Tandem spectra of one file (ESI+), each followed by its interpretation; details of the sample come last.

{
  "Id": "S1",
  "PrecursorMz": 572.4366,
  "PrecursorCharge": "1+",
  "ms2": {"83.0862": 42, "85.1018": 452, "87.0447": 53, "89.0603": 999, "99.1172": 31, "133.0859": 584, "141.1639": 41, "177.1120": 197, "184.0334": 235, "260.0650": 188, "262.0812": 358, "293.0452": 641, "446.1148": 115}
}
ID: Ion C28H62NO10+, likely [M+NH4]+ of C28H58O10; structure open. Class: Organooxygen compounds. tR 9.9 min.
Peaks:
- 177.1120 C8H17O4+
- 141.1639 C10H21+
- 133.0859 C6H13O3+
- 89.0603 C4H9O2+
- 87.0447 C4H7O2+
- 85.1018 C6H13+
- 83.0862 C6H11+
Candidates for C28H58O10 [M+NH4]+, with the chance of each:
- CCCCCCCCCCOCCOCCOCCOCCOCCOCCOCCOCCOCCO 0.57
- CC(C)CCCCCCCOCCOCCOCCOCCOCCOCCOCCOCCOCCO 0.05
- not listed 0.38

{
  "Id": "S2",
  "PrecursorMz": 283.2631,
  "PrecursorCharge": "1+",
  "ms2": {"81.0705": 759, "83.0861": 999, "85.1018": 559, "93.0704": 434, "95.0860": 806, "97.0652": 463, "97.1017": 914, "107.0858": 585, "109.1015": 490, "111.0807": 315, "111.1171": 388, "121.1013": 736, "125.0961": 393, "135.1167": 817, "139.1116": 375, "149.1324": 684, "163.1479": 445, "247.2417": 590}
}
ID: Ion formula C18H35O2+; adduct and structure open. tR 9.9 min.
Peaks:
- 149.1324 C11H17+
- 139.1116 C9H15O+
- 135.1167 C10H15+
- 125.0961 C8H13O+
- 121.1013 C9H13+
- 111.1171 C8H15+
- 111.0807 C7H11O+
- 109.1015 C8H13+
- 107.0858 C8H11+
- 97.1017 C7H13+
- 97.0652 C6H9O+
- 95.0860 C7H11+
- 93.0704 C7H9+
- 85.1018 C6H13+
- 83.0861 C6H11+
- 81.0705 C6H9+

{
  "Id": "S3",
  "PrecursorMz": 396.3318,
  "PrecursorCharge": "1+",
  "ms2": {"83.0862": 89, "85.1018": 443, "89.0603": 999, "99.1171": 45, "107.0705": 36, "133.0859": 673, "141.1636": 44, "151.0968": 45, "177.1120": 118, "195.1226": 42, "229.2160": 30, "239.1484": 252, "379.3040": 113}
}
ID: Ion C20H46NO6+, likely [M+NH4]+ of C20H42O6; structure open. Class: Organooxygen compounds. tR 9.9 min.
Peaks:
- 195.1226 C8H19O5+
- 177.1120 C8H17O4+
- 151.0968 C6H15O4+
- 141.1636 C10H21+
- 133.0859 C6H13O3+
- 99.1171 C7H15+
- 89.0603 C4H9O2+
- 85.1018 C6H13+
- 83.0862 C6H11+
Candidates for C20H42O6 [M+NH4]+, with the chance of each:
- 2-[2-[2-[2-(2-decoxyethoxy)ethoxy]ethoxy]ethoxy]ethanol, CCCCCCCCCCOCCOCCOCCOCCOCCO 0.52
- CCCCC(C)CCCCOCCOCCOCCOCCOCCO 0.06
- CCCCCCC(C)CCOCCOCCOCCOCCOCCO 0.05
- CC(C)CCCCCCCOCCOCCOCCOCCOCCO 0.04
- CCCCCC(C)CCCOCCOCCOCCOCCOCCO 0.04
- not listed 0.29

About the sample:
Species: Homo sapiens
MS platform: Exactive (Thermo Scientific)
Study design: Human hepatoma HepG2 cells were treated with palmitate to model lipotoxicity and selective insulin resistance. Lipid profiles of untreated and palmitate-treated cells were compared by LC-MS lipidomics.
Material: hepatoma cells
Treatment: untreated control
Extract: chloroform/methanol
Strain: HepG2
Data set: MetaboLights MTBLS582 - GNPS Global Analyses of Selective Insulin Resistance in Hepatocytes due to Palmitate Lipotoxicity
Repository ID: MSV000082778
